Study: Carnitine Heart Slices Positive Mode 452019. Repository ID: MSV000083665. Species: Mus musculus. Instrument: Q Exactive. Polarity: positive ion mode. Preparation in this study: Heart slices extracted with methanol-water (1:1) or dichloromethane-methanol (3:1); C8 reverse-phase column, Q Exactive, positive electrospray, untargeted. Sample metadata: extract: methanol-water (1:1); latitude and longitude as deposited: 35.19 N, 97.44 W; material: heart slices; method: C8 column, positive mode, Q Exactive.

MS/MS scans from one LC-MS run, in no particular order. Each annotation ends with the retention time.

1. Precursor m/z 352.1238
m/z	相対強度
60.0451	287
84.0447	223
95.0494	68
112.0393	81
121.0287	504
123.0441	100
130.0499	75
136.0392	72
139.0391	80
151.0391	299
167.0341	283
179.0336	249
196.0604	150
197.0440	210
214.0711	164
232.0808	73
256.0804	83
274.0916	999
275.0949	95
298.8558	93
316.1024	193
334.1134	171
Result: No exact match. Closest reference: Aceneuramic acid, CC(=O)NC(C(O)CC(=O)C(=O)O)C(O)C(O)C(O)CO ([M+H]+ 310.1133), shifted by +42.0106 (+C2H2O). (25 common, 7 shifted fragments) So [M+H]+ of C13H21NO10. The formula is firmer than the structure. RT = 90 s

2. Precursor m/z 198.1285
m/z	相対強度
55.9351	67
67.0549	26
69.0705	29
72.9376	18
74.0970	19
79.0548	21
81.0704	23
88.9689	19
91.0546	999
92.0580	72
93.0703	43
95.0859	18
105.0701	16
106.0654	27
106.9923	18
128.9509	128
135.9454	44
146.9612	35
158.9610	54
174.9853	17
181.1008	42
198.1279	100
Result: The ion is C14H16N+. Class: Benzene and substituted derivatives. RT = 136 s

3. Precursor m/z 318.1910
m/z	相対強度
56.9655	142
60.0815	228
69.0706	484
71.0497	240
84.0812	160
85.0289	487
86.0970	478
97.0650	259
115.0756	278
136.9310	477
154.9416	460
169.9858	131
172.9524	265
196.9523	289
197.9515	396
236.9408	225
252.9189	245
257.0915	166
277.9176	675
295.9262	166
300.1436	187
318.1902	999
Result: Level 3: CAR 8:1;O2 | C15H27NO6 | [M+H]+. RT = 39 s

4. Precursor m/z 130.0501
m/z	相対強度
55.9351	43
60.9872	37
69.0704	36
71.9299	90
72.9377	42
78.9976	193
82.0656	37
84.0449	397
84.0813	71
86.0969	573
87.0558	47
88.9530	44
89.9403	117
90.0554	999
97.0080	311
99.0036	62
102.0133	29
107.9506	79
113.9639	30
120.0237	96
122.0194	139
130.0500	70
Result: The ion is C5H8NO3+. RT = 68 s.
Chance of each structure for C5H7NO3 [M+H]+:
Pyroglutamic acid, O=C1CCC(C(=O)O)N1 (13%)
none of these (87%)

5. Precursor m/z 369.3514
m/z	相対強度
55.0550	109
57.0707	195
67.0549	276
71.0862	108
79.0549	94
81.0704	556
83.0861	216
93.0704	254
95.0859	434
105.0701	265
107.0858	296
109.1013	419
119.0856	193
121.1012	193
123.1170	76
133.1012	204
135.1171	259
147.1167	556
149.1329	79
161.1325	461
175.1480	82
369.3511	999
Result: Level 4: C27H45+. RT = 82 s

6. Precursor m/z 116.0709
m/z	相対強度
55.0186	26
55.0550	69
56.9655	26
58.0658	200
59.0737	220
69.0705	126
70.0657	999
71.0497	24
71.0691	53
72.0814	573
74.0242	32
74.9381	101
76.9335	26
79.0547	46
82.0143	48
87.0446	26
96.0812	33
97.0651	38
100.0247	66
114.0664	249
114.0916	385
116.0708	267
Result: The ion is C5H10NO2+. May be an in-source fragment. RT = 53 s

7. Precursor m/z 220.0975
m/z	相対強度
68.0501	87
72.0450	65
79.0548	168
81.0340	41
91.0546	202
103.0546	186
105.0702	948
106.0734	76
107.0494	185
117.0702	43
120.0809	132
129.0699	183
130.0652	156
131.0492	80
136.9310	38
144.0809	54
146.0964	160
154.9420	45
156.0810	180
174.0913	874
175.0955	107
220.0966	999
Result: The ion is C12H14NO3+. Class: Carboxylic acids and derivatives. RT = 137 s

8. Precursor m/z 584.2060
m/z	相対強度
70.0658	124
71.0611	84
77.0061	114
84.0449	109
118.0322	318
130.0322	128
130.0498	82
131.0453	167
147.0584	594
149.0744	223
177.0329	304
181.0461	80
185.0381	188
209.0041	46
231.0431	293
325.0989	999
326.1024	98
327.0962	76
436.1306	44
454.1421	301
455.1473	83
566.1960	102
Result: Ion C21H38N5O10S2+, likely [M+H]+ of C21H37N5O10S2; structure open. RT = 119 s.
Chance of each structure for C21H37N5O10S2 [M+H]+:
CC(C)(CO)C(O)C(=O)NCCC(=O)NCCSSCC(NC(=O)CCC(N)C(=O)O)C(=O)NCC(=O)O (in silico) (23%)
none of these (77%)

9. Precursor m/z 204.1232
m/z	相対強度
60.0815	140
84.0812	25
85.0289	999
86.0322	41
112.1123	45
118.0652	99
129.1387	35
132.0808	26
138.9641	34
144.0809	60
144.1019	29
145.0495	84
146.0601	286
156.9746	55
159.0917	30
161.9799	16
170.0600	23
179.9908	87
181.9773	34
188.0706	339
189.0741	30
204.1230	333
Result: The ion is C9H18NO4+. RT = 37 s

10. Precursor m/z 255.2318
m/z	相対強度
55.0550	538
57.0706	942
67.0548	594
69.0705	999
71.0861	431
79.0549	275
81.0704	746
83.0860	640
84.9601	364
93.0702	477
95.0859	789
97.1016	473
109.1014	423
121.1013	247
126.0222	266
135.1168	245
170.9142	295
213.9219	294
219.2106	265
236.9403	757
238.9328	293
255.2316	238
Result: The ion is C16H31O2+. RT = 58 s

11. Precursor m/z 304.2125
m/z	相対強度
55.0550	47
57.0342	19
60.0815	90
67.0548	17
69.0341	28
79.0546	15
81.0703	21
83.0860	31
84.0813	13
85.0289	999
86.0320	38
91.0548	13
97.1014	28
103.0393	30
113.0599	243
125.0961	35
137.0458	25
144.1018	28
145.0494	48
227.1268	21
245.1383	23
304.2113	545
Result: CAR 8:0;O, C15H29NO5, [M+H]+; acylcarnitine by its class-specific fragments. RT = 137 s

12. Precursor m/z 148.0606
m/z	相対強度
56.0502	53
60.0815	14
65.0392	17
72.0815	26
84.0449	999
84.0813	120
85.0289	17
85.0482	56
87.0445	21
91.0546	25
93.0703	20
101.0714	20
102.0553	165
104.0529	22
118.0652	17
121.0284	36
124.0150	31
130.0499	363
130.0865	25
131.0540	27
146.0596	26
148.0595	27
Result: glutamic acid, C5H9NO4, [M+H]+, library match (level 2). SMILES NC(CCC(=O)O)C(=O)O. Belongs to Organic acids and derivatives > Carboxylic acids and derivatives. RT = 57 s

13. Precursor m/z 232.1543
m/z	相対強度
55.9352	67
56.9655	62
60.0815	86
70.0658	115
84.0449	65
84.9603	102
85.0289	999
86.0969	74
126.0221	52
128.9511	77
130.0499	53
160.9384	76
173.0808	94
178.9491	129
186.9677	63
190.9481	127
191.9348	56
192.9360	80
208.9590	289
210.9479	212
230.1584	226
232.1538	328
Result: acylcarnitine; CAR 4:0; C11H21NO4; [M+H]+. RT = 46 s

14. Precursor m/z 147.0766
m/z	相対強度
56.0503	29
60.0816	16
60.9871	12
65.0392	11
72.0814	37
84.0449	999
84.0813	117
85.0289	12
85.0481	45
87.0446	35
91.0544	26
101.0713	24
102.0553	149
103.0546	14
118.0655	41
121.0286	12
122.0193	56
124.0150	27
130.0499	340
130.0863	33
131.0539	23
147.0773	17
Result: Neutral formula C5H10N2O3 ([M+H]+); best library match Glutamine, SMILES N=C(O)CCC(N)C(=O)O. RT = 59 s

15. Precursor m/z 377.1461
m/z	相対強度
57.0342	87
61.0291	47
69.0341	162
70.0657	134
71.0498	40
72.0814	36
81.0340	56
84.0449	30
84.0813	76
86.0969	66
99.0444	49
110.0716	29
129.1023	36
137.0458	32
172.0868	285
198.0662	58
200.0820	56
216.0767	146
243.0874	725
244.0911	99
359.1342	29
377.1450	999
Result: Tentative: Riboflavin (C17H20N4O6, [M+H]+), Cc1cc2nc3c(=O)[nH]c(=O)nc-3n(CC(O)C(O)C(O)CO)c2cc1C, or a close isomer. (Organoheterocyclic compounds / Pteridines and derivatives). RT = 128 s

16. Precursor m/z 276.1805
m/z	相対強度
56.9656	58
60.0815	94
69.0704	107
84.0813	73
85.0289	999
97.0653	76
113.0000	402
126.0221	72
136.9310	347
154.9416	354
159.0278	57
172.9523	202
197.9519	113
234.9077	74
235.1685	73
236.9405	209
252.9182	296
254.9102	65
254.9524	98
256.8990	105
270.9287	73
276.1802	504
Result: CAR 6:0;O, C13H25NO5, [M+H]+; acylcarnitine by its class-specific fragments. RT = 48 s

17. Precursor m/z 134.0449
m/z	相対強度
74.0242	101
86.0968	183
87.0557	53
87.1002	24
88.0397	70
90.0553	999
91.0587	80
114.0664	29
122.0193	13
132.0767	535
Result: Ion C4H8NO4+, likely [M+H]+ of C4H7NO4; structure open. Class: Carboxylic acids and derivatives. RT = 42 s.
Chance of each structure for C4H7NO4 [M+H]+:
2-(carboxyamino)propanoic acid, CC(NC(=O)O)C(=O)O (14%)
Aspartic acid, NC(CC(=O)O)C(=O)O (6%)
2-[carboxy(methyl)amino]acetic acid, CN(CC(=O)O)C(=O)O (4%)
none of these (76%)

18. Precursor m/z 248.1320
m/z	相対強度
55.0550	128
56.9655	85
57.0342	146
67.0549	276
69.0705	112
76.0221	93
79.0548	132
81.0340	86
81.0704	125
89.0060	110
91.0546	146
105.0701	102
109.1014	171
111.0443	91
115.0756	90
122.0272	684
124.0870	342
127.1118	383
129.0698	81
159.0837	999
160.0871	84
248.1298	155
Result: Ion C11H22NO3S+, likely [M+H]+ of C11H21NO3S; structure open. Class: Carboxylic acids and derivatives. RT = 139 s.
Chance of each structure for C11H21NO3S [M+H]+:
CCCCCC(=O)CCSCC(N)C(=O)O (in silico) (16%)
none of these (84%)

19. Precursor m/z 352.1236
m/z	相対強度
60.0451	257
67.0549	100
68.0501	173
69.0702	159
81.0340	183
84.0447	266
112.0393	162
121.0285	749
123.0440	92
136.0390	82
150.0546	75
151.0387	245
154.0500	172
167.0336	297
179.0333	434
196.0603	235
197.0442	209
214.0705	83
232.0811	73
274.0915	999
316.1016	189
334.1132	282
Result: Ion C13H22NO10+, likely [M+H]+ of C13H21NO10; structure open. Class: Organooxygen compounds. RT = 114 s.
Chance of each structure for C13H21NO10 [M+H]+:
N-Acetyl-9-O-acetylneuraminic acid, CC(=O)NC1C(O)CC(O)(C(=O)O)OC1C(O)C(O)COC(C)=O (28%)
CC(=O)NC1C(OC(C)=O)CC(O)(C(=O)O)OC1C(O)C(O)CO (12%)
7-O-Acetyl-N-acetylneuraminic acid, CC(=O)NC1C(O)CC(O)(C(=O)O)OC1C(OC(C)=O)C(O)CO (7%)
CC(=O)NC1C(O)CC(OC(C)=O)(C(=O)O)OC1C(O)C(O)CO (4%)
CC(=O)N(C(C)=O)C1C(O)CC(O)(C(=O)O)OC1C(O)C(O)CO (3%)
none of these (46%)

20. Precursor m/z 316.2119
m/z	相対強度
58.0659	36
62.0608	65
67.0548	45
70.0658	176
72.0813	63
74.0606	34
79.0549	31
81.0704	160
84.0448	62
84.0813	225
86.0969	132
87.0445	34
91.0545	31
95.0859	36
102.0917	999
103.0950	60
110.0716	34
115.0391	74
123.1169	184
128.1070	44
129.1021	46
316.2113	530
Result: Ion C16H30NO5+, likely [M+H]+ of C16H29NO5; structure open. Class: Fatty Acyls. RT = 125 s.
Chance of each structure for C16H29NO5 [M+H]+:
COC(=O)CCC(=O)OCCN1C(C)(C)CC(O)CC1(C)C (10%)
CC1(C)CC(OC(=O)CCCC(=O)O)CC(C)(C)N1CCO (in silico) (4%)
COC(=O)CCC(=O)OC1CC(C)(C)N(CCO)C(C)(C)C1 (in silico) (4%)
none of these (82%)

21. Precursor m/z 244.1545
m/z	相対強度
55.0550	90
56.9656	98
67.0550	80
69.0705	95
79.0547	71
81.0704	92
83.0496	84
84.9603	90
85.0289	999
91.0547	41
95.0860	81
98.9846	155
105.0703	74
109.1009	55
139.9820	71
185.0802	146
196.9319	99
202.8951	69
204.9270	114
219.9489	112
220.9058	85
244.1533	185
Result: Lipid: CAR 5:1 (C12H21NO4, [M+H]+). RT = 90 s

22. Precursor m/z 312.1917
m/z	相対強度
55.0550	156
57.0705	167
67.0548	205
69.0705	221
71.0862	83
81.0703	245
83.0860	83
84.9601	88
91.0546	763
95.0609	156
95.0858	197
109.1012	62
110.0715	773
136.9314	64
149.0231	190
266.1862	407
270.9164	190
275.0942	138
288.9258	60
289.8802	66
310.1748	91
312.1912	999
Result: Ion C15H26N3O4+, likely [M+H]+ of C15H25N3O4; structure open. RT = 67 s.
Chance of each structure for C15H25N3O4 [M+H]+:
O=C(CCCCCCCCO)NC(Cc1cnc[nH]1)C(=O)O (in silico) (7%)
CCCCCCCC(O)C(=O)NC(Cc1cnc[nH]1)C(=O)O (in silico) (6%)
none of these (87%)

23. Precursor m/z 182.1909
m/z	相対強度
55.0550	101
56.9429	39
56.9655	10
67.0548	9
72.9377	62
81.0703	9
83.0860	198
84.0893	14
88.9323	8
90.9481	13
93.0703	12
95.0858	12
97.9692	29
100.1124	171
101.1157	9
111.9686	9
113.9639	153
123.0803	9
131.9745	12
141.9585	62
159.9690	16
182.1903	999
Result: The ion is C12H24N+. Class: Organonitrogen compounds. RT = 137 s

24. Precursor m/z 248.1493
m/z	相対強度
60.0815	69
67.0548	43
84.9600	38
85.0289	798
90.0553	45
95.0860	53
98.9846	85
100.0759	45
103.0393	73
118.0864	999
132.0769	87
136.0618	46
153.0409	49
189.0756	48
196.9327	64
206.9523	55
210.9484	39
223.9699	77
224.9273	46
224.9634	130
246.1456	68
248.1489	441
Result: Fragments are those of a acylcarnitine. Mass fits CAR 4:0;O, C11H21NO5, as [M+H]+. RT = 57 s
